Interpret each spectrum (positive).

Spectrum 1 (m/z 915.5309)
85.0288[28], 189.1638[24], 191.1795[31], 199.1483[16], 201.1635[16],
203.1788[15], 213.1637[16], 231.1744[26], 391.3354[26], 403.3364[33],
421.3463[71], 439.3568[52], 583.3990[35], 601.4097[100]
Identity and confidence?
Ion C47H79O17+, likely [M+H]+ of C47H78O17; structure open. Observed at 318 s.
Peak formulas, by exact mass: 85.0288 = C4H5O2+ | 189.1638 = C14H21+ | 191.1795 = C14H23+ | 199.1483 = C15H19+ | 201.1635 = C15H21+ | 203.1788 = C15H23+ | 213.1637 = C16H21+ | 231.1744 = C16H23O+ | 391.3354 = C29H43+ | 403.3364 = C30H43+ | 421.3463 = C30H45O+ | 439.3568 = C30H47O2+ | 583.3990 = C36H55O6+ | 601.4097 = C36H57O7+

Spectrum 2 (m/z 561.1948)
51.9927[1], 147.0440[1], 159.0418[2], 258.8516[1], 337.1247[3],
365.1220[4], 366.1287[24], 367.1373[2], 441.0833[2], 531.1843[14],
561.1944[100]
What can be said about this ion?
Ion C26H34NaO12+, likely [M+Na]+ of C26H34O12; structure open. Observed at 270 s.
Possible structures for C26H34O12 [M+Na]+ (probability): COc1cc(C(=O)C(CO)Oc2ccc(CCCOC3OC(CO)C(O)C(O)C3O)cc2OC)ccc1O (in silico), p=0.14 | other, p=0.86
Peak formulas, by exact mass: 147.0440 = C9H7O2+ | 159.0418 = C8H8NaO2+ | 337.1247 = C15H22NaO7+ | 366.1287 = C16H23NaO8+• | 531.1843 = C25H32NaO11+ (loss of CH2O) | 561.1944 = C26H34NaO12+ precursor

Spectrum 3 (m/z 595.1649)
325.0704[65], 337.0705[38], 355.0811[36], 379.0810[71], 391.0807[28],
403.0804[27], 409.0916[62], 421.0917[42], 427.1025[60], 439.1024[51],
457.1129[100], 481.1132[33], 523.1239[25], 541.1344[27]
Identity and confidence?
Neutral formula C27H30O15 ([M+H]+); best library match Vicenin 2, SMILES O=c1cc(-c2ccc(O)cc2)oc2c(C3OC(CO)C(O)C(O)C3O)c(O)c(C3OC(CO)C(O)C(O)C3O)c(O)c12. Observed at 228 s.
Peak formulas, by exact mass: 325.0704 = C18H13O6+ | 337.0705 = C19H13O6+ | 355.0811 = C19H15O7+ | 427.1025 = C22H19O9+ | 457.1129 = C23H21O10+ | 481.1132 = C25H21O10+ | 523.1239 = C27H23O11+ (loss of H8O4) | 541.1344 = C27H25O12+ (loss of 3 H2O)

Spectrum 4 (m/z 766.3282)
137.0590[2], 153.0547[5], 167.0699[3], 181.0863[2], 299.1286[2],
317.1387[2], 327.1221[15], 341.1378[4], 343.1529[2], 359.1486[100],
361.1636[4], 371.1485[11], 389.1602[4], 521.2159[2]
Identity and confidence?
Ion C37H52NO16+, likely [M+NH4]+ of C37H48O16; structure open. Observed at 290 s.
Peak formulas, by exact mass: 153.0547 = C8H9O3+ | 327.1221 = C19H19O5+ | 359.1486 = C20H23O6+ | 361.1636 = C20H25O6+ | 371.1485 = C21H23O6+

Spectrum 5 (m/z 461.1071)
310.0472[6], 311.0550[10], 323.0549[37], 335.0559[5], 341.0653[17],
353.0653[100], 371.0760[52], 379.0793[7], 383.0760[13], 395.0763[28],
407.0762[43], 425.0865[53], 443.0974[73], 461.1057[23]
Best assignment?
Level 3: related to the [M+H]+ ion of 2'-Hydroxygenistein 8-C-glucoside, O=c1c(-c2ccc(O)cc2O)coc2c(C3OC(CO)C(O)C(O)C3O)c(O)cc(O)c12, with +C (+12.0000 Da). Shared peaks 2, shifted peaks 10. Formula C22H20O11, [M+H]+. Treat the relationship as a lead only. Observed at 233 s.
Peak formulas, by exact mass: 311.0550 = C17H11O6+ | 323.0549 = C18H11O6+ | 341.0653 = C18H13O7+ | 353.0653 = C19H13O7+ | 371.0760 = C19H15O8+ (loss of C3H6O3) | 383.0760 = C20H15O8+ (loss of C2H6O3) | 395.0763 = C21H15O8+ (loss of CH6O3) | 407.0762 = C22H15O8+ (loss of 3 H2O) | 425.0865 = C22H17O9+ (loss of 2 H2O) | 443.0974 = C22H19O10+ (loss of H2O) | 461.1057 = C22H21O11+ precursor

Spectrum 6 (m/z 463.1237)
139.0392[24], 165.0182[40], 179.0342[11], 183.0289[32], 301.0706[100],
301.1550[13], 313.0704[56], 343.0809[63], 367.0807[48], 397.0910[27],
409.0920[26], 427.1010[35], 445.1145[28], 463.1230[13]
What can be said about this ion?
Composition C22H23O11+; not identified further. Observed at 273 s.
Peak formulas, by exact mass: 139.0392 = C7H7O3+ | 165.0182 = C8H5O4+ | 179.0342 = C9H7O4+ | 183.0289 = C8H7O5+ | 301.0706 = C16H13O6+ | 313.0704 = C17H13O6+ | 343.0809 = C18H15O7+ | 367.0807 = C20H15O7+ (loss of C2H8O4) | 397.0910 = C21H17O8+ (loss of CH6O3) | 409.0920 = C22H17O8+ (loss of 3 H2O) | 427.1010 = C22H19O9+ (loss of 2 H2O) | 445.1145 = C22H21O10+ (loss of H2O) | 463.1230 = C22H23O11+ precursor

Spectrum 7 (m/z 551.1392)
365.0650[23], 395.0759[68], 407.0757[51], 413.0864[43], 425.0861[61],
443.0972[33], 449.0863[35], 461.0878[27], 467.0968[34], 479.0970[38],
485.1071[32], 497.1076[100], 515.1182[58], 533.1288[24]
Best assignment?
Ion C25H27O14+, likely [M+H]+ of C25H26O14; structure open. Class: Flavonoids. Observed at 242 s.
Possible structures for C25H26O14 [M+H]+ (probability): 6,8-Di-C-arabionopyranosylluteolin, O=c1cc(-c2ccc(O)c(O)c2)oc2c(C3OCC(O)C(O)C3O)c(O)c(C3OCC(O)C(O)C3O)c(O)c12, p=0.20 | other, p=0.80
Peak formulas, by exact mass: 407.0757 = C22H15O8+ | 413.0864 = C21H17O9+ | 425.0861 = C22H17O9+ | 443.0972 = C22H19O10+ | 449.0863 = C24H17O9+ | 461.0878 = C25H17O9+ (loss of H10O5) | 467.0968 = C24H19O10+ (loss of CH8O4) | 479.0970 = C25H19O10+ (loss of H8O4) | 485.1071 = C24H21O11+ (loss of CH6O3) | 497.1076 = C25H21O11+ (loss of 3 H2O) | 515.1182 = C25H23O12+ (loss of 2 H2O) | 533.1288 = C25H25O13+ (loss of H2O)

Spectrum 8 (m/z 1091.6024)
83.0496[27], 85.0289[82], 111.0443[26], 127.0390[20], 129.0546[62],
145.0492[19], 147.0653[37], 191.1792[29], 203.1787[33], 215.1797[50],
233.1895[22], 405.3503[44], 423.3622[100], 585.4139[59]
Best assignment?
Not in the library, but it fragments like a known compound (CC1(C)CCC2(COC3OC(CO)C(O)C(O)C3O)C(O)CC3(C)C(=CCC4C5(C)CCC(OC6OC(COC7OC(COC8OCC(O)C(O)C8O)C(O)C(O)C7O)C(O)C(O)C6O)C(C)(C)C5CCC43C)C2C1) offset by +14.0157 = +CH2. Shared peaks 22, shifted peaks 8. Formula C54H90O22, [M+H]+. Treat the relationship as a lead only. Observed at 315 s.
Peak formulas, by exact mass: 85.0289 = C4H5O2+ | 111.0443 = C6H7O2+ | 127.0390 = C6H7O3+ | 129.0546 = C6H9O3+ | 145.0492 = C6H9O4+ | 147.0653 = C6H11O4+ | 191.1792 = C14H23+ | 203.1787 = C15H23+ | 215.1797 = C16H23+ | 233.1895 = C16H25O+ | 405.3503 = C30H45+ | 423.3622 = C30H47O+

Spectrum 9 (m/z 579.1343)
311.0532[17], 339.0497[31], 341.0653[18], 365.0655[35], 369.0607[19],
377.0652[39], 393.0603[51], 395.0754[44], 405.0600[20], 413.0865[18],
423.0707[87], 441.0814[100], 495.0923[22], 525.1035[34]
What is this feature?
Ion C26H27O15+, likely [M+H]+ of C26H26O15; structure open. Class: Flavonoids. Observed at 227 s.
Peak formulas, by exact mass: 339.0497 = C18H11O7+ | 341.0653 = C18H13O7+ | 365.0655 = C20H13O7+ | 369.0607 = C19H13O8+ | 395.0754 = C21H15O8+ | 413.0865 = C21H17O9+ | 441.0814 = C22H17O10+ | 495.0923 = C25H19O11+ (loss of CH8O4) | 525.1035 = C26H21O12+ (loss of 3 H2O)

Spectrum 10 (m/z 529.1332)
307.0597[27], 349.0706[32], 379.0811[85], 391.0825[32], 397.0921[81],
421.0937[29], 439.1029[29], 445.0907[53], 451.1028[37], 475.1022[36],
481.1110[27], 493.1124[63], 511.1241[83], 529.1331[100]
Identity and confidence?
Composition C26H25O12+; not identified further. Class: Flavonoids. Observed at 247 s.
Peak formulas, by exact mass: 307.0597 = C18H11O5+ | 349.0706 = C20H13O6+ | 379.0811 = C21H15O7+ | 391.0825 = C22H15O7+ | 397.0921 = C21H17O8+ | 421.0937 = C23H17O8+ | 439.1029 = C23H19O9+ (loss of C3H6O3) | 445.0907 = C25H17O8+ (loss of CH8O4) | 451.1028 = C24H19O9+ (loss of C2H6O3) | 475.1022 = C26H19O9+ (loss of 3 H2O) | 481.1110 = C25H21O10+ (loss of CH4O2) | 493.1124 = C26H21O10+ (loss of 2 H2O) | 511.1241 = C26H23O11+ (loss of H2O) | 529.1331 = C26H25O12+ precursor

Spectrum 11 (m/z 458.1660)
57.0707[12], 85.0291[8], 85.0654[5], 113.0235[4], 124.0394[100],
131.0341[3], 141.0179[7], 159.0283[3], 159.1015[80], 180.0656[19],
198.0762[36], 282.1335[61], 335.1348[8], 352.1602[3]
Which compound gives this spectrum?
Composition C20H28NO11+; not identified further. Observed at 296 s.
Peak formulas, by exact mass: 57.0707 = C4H9+ | 85.0291 = C4H5O2+ | 85.0654 = C5H9O+ | 124.0394 = C6H6NO2+ | 141.0179 = C6H5O4+ | 159.1015 = C8H15O3+ | 180.0656 = C9H10NO3+ | 198.0762 = C9H12NO4+ | 282.1335 = C14H20NO5+ | 335.1348 = C14H23O9+

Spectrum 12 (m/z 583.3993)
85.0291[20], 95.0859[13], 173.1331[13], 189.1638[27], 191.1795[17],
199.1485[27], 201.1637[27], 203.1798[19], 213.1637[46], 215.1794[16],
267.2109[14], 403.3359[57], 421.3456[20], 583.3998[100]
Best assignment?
Composition C36H55O6+; not identified further. Class: Prenol lipids. Observed at 318 s.
Peak formulas, by exact mass: 85.0291 = C4H5O2+ | 95.0859 = C7H11+ | 173.1331 = C13H17+ | 189.1638 = C14H21+ | 191.1795 = C14H23+ | 199.1485 = C15H19+ | 201.1637 = C15H21+ | 203.1798 = C15H23+ | 213.1637 = C16H21+ | 215.1794 = C16H23+ | 267.2109 = C20H27+ | 403.3359 = C30H43+ | 421.3456 = C30H45O+ | 583.3998 = C36H55O6+ precursor

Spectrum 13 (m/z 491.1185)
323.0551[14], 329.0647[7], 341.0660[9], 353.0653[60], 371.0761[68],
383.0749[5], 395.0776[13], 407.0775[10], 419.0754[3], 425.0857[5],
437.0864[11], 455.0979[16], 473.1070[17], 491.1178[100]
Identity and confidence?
Ion C23H23O12+, likely [M+H]+ of C23H22O12; structure open. Observed at 260 s.
Peak formulas, by exact mass: 323.0551 = C18H11O6+ | 329.0647 = C17H13O7+ | 341.0660 = C18H13O7+ | 353.0653 = C19H13O7+ | 371.0761 = C19H15O8+ | 383.0749 = C20H15O8+ | 395.0776 = C21H15O8+ (loss of C2H8O4) | 407.0775 = C22H15O8+ (loss of CH8O4) | 419.0754 = C23H15O8+ (loss of H8O4) | 425.0857 = C22H17O9+ (loss of CH6O3) | 437.0864 = C23H17O9+ (loss of 3 H2O) | 455.0979 = C23H19O10+ (loss of 2 H2O) | 473.1070 = C23H21O11+ (loss of H2O) | 491.1178 = C23H23O12+ precursor

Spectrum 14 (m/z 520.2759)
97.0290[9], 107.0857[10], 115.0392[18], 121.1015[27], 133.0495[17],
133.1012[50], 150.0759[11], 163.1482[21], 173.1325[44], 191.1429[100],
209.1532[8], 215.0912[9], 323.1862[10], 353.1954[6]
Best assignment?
Ion C24H42NO11+, likely [M+NH4]+ of C24H38O11; structure open. Observed at 310 s.
Possible structures for C24H38O11 [M+NH4]+ (probability): CC(=O)C=CC1=C(C)CC(OC2OC(COC3OCC(O)(CO)C3O)C(O)C(O)C2O)CC1(C)C, p=0.23 | CC1=CC(=O)CC(C)(C)C1C=CC(C)OC1OC(CO)C(O)C(O)C1OC1OCC(O)(CO)C1O, p=0.04 | other, p=0.73
Peak formulas, by exact mass: 97.0290 = C5H5O2+ | 107.0857 = C8H11+ | 115.0392 = C5H7O3+ | 121.1015 = C9H13+ | 133.0495 = C5H9O4+ | 133.1012 = C10H13+ | 150.0759 = C5H12NO4+ | 163.1482 = C12H19+ | 173.1325 = C13H17+ | 191.1429 = C13H19O+ | 209.1532 = C13H21O2+ | 215.0912 = C10H15O5+ | 323.1862 = C18H27O5+ | 353.1954 = C19H29O6+

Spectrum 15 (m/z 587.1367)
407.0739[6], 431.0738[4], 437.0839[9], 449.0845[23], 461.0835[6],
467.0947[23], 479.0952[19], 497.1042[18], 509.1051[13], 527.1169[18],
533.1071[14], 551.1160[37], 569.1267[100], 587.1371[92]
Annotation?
Formula C26H28O14, ion [M+Na]+. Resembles Schaftoside (O=c1cc(-c2ccc(O)cc2)oc2c(C3OCC(O)C(O)C3O)c(O)c(C3OC(CO)C(O)C(O)C3O)c(O)c12) but not peak for peak; possibly an isomer. Alternative with the same formula: Isoschaftoside (O=c1cc(-c2ccc(O)cc2)oc2c(C3OC(CO)C(O)C(O)C3O)c(O)c(C3OCC(O)C(O)C3O)c(O)c12). Observed at 238 s.
Peak formulas, by exact mass: 407.0739 = C20H16NaO8+ | 437.0839 = C21H18NaO9+ | 449.0845 = C22H18NaO9+ | 467.0947 = C22H20NaO10+ | 497.1042 = C23H22NaO11+ (loss of C3H6O3) | 509.1051 = C24H22NaO11+ (loss of C2H6O3) | 527.1169 = C24H24NaO12+ (loss of C2H4O2) | 569.1267 = C26H26NaO13+ (loss of H2O) | 587.1371 = C26H28NaO14+ precursor

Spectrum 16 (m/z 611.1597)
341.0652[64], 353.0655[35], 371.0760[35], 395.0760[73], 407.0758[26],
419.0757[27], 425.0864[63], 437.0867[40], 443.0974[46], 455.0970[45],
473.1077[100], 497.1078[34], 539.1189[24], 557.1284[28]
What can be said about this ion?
Composition C27H31O16+; not identified further. Observed at 217 s.
Peak formulas, by exact mass: 341.0652 = C18H13O7+ | 353.0655 = C19H13O7+ | 371.0760 = C19H15O8+ | 443.0974 = C22H19O10+ | 473.1077 = C23H21O11+ | 497.1078 = C25H21O11+ | 539.1189 = C27H23O12+ (loss of H8O4) | 557.1284 = C27H25O13+ (loss of 3 H2O)

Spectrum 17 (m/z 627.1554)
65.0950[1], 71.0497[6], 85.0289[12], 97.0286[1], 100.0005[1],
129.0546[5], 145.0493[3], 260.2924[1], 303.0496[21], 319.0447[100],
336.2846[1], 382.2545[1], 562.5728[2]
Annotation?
Composition C27H31O17+; not identified further. Class: Flavonoids. Observed at 249 s.
Peak formulas, by exact mass: 71.0497 = C4H7O+ | 85.0289 = C4H5O2+ | 129.0546 = C6H9O3+ | 303.0496 = C15H11O7+ | 319.0447 = C15H11O8+

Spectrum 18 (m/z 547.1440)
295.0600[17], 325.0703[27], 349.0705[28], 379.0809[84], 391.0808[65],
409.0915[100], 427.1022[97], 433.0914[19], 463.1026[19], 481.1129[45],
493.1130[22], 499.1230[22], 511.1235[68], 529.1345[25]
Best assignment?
Composition C26H27O13+; not identified further. Class: Flavonoids. Observed at 237 s.
Peak formulas, by exact mass: 295.0600 = C17H11O5+ | 325.0703 = C18H13O6+ | 349.0705 = C20H13O6+ | 379.0809 = C21H15O7+ | 409.0915 = C22H17O8+ | 427.1022 = C22H19O9+ | 433.0914 = C24H17O8+ | 463.1026 = C25H19O9+ (loss of CH8O4) | 481.1129 = C25H21O10+ (loss of CH6O3) | 493.1130 = C26H21O10+ (loss of 3 H2O) | 499.1230 = C25H23O11+ (loss of CH4O2) | 511.1235 = C26H23O11+ (loss of 2 H2O) | 529.1345 = C26H25O12+ (loss of H2O)

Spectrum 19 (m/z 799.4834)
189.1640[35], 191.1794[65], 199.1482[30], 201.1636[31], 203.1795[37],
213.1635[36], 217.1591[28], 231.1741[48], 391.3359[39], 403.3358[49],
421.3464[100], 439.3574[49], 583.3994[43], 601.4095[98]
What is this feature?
Ion C42H71O14+, likely [M+H]+ of C42H70O14; structure open. Observed at 317 s.
Peak formulas, by exact mass: 189.1640 = C14H21+ | 191.1794 = C14H23+ | 199.1482 = C15H19+ | 201.1636 = C15H21+ | 203.1795 = C15H23+ | 213.1635 = C16H21+ | 217.1591 = C15H21O+ | 231.1741 = C16H23O+ | 391.3359 = C29H43+ | 403.3358 = C30H43+ | 421.3464 = C30H45O+ | 439.3574 = C30H47O2+ | 601.4095 = C36H57O7+

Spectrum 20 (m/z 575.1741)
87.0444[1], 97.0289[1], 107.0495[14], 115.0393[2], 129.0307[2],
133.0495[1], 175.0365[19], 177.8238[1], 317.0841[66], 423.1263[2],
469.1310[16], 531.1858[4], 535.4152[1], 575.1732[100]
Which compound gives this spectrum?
Ion C26H32NaO13+, likely [M+Na]+ of C26H32O13; structure open. Observed at 308 s.
Peak formulas, by exact mass: 107.0495 = C7H7O+ | 175.0365 = C8H8NaO3+ | 317.0841 = C11H18NaO9+ | 469.1310 = C19H26NaO12+ | 531.1858 = C25H32NaO11+ (loss of CO2) | 575.1732 = C26H32NaO13+ precursor

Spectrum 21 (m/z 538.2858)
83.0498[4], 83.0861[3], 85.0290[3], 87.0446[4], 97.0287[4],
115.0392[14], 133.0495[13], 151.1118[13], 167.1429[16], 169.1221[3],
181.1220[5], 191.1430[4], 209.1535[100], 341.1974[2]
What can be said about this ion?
Ion C24H44NO12+, likely [M+NH4]+ of C24H40O12; structure open. Observed at 260 s.
Peak formulas, by exact mass: 83.0498 = C5H7O+ | 87.0446 = C4H7O2+ | 115.0392 = C5H7O3+ | 133.0495 = C5H9O4+ | 151.1118 = C10H15O+ | 167.1429 = C11H19O+ | 181.1220 = C11H17O2+ | 209.1535 = C13H21O2+

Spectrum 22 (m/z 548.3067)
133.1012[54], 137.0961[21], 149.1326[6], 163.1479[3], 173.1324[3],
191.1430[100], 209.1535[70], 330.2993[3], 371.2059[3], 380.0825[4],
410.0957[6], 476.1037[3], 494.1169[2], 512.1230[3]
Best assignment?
Ion C26H46NO11+, likely [M+NH4]+ of C26H42O11; structure open. Class: Fatty Acyls. Observed at 271 s.
Peak formulas, by exact mass: 133.1012 = C10H13+ | 137.0961 = C9H13O+ | 149.1326 = C11H17+ | 191.1430 = C13H19O+ | 209.1535 = C13H21O2+

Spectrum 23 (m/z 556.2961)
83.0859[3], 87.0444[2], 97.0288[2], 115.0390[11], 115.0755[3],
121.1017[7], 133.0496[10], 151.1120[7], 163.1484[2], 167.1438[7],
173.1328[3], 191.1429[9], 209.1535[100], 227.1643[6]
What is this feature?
Best ion formula, uncertain: C24H46NO13+. Observed at 205 s.
Peak formulas, by exact mass: 115.0390 = C5H7O3+ | 121.1017 = C9H13+ | 133.0496 = C5H9O4+ | 151.1120 = C10H15O+ | 167.1438 = C11H19O+ | 191.1429 = C13H19O+ | 209.1535 = C13H21O2+ | 227.1643 = C13H23O3+

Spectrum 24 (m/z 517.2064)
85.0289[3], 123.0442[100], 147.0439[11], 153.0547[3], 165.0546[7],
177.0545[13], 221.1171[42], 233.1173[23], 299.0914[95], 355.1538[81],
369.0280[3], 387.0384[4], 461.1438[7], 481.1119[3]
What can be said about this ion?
Composition C27H33O10+; not identified further. Class: Isoflavonoids. Observed at 267 s.
Peak formulas, by exact mass: 123.0442 = C7H7O2+ | 147.0439 = C9H7O2+ | 165.0546 = C9H9O3+ | 177.0545 = C10H9O3+ | 221.1171 = C13H17O3+ | 233.1173 = C14H17O3+ | 299.0914 = C17H15O5+ | 355.1538 = C21H23O5+ | 461.1438 = C23H25O10+ (loss of C4H8)

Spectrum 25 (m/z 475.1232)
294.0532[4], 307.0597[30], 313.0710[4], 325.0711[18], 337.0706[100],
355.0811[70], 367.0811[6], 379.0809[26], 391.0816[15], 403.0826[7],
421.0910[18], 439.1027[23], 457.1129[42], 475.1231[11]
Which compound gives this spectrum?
Ion C23H23O11+, likely [M+H]+ of C23H22O11; structure open. Observed at 238 s.
Peak formulas, by exact mass: 307.0597 = C18H11O5+ | 313.0710 = C17H13O6+ | 325.0711 = C18H13O6+ | 337.0706 = C19H13O6+ | 355.0811 = C19H15O7+ | 367.0811 = C20H15O7+ | 379.0809 = C21H15O7+ (loss of C2H8O4) | 391.0816 = C22H15O7+ (loss of CH8O4) | 403.0826 = C23H15O7+ (loss of H8O4) | 421.0910 = C23H17O8+ (loss of 3 H2O) | 439.1027 = C23H19O9+ (loss of 2 H2O) | 457.1129 = C23H21O10+ (loss of H2O) | 475.1231 = C23H23O11+ precursor

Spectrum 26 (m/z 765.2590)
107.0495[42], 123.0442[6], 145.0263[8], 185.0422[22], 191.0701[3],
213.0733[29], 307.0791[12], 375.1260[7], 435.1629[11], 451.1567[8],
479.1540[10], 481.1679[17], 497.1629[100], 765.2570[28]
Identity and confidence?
Ion C34H46NaO18+, likely [M+Na]+ of C34H46O18; structure open. Class: Organooxygen compounds. Observed at 301 s.
Peak formulas, by exact mass: 107.0495 = C7H7O+ | 123.0442 = C7H7O2+ | 145.0263 = C7H6NaO2+ | 185.0422 = C6H10NaO5+ | 213.0733 = C8H14NaO5+ | 307.0791 = C13H16NaO7+ | 375.1260 = C14H24NaO10+ | 435.1629 = C20H28NaO9+ | 451.1567 = C20H28NaO10+ | 481.1679 = C21H30NaO11+ | 497.1629 = C21H30NaO12+ | 765.2570 = C34H46NaO18+ precursor

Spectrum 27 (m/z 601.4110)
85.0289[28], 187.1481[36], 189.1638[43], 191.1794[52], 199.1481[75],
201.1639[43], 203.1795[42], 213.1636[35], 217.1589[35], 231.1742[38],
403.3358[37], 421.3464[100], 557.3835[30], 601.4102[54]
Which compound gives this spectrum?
Composition C36H57O7+; not identified further. Class: Prenol lipids. Observed at 317 s.
Peak formulas, by exact mass: 85.0289 = C4H5O2+ | 187.1481 = C14H19+ | 189.1638 = C14H21+ | 191.1794 = C14H23+ | 199.1481 = C15H19+ | 201.1639 = C15H21+ | 203.1795 = C15H23+ | 213.1636 = C16H21+ | 217.1589 = C15H21O+ | 231.1742 = C16H23O+ | 403.3358 = C30H43+ | 421.3464 = C30H45O+ | 557.3835 = C34H53O6+ (loss of C2H4O) | 601.4102 = C36H57O7+ precursor

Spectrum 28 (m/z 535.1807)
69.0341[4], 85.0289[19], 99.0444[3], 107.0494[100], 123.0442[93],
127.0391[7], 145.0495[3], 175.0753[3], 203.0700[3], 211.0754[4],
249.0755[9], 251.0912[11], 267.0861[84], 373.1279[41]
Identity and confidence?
Composition C26H31O12+; not identified further. Class: Organooxygen compounds. Observed at 304 s.
Peak formulas, by exact mass: 85.0289 = C4H5O2+ | 107.0494 = C7H7O+ | 123.0442 = C7H7O2+ | 127.0391 = C6H7O3+ | 211.0754 = C14H11O2+ | 249.0755 = C13H13O5+ | 251.0912 = C13H15O5+ | 267.0861 = C13H15O6+ | 373.1279 = C20H21O7+

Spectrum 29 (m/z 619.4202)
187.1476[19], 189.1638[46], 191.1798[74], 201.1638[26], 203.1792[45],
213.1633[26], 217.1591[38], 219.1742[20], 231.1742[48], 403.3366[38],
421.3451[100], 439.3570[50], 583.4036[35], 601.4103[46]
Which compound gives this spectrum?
Ion C36H59O8+, likely [M+H]+ of C36H58O8; structure open. Observed at 318 s.
Peak formulas, by exact mass: 187.1476 = C14H19+ | 189.1638 = C14H21+ | 191.1798 = C14H23+ | 201.1638 = C15H21+ | 203.1792 = C15H23+ | 213.1633 = C16H21+ | 217.1591 = C15H21O+ | 219.1742 = C15H23O+ | 231.1742 = C16H23O+ | 421.3451 = C30H45O+ | 439.3570 = C30H47O2+ | 601.4103 = C36H57O7+ (loss of H2O)

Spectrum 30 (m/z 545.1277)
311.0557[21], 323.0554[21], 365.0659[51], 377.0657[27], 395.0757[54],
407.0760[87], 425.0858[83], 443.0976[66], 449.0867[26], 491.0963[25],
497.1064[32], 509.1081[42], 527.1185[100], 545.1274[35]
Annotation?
Best ion formula, uncertain: C26H25O13+. Observed at 226 s.
Peak formulas, by exact mass: 311.0557 = C17H11O6+ | 323.0554 = C18H11O6+ | 365.0659 = C20H13O7+ | 377.0657 = C21H13O7+ | 395.0757 = C21H15O8+ | 407.0760 = C22H15O8+ | 425.0858 = C22H17O9+ | 443.0976 = C22H19O10+ | 449.0867 = C24H17O9+ (loss of C2H8O4) | 491.0963 = C26H19O10+ (loss of 3 H2O) | 497.1064 = C25H21O11+ (loss of CH4O2) | 509.1081 = C26H21O11+ (loss of 2 H2O) | 527.1185 = C26H23O12+ (loss of H2O) | 545.1274 = C26H25O13+ precursor

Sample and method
Sample origin: Kummerowia striata
Acquired on: Orbitrap Fusion
Setting: botanical garden, adult live plants
Study: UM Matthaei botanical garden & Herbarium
Keywords: Plant peptides
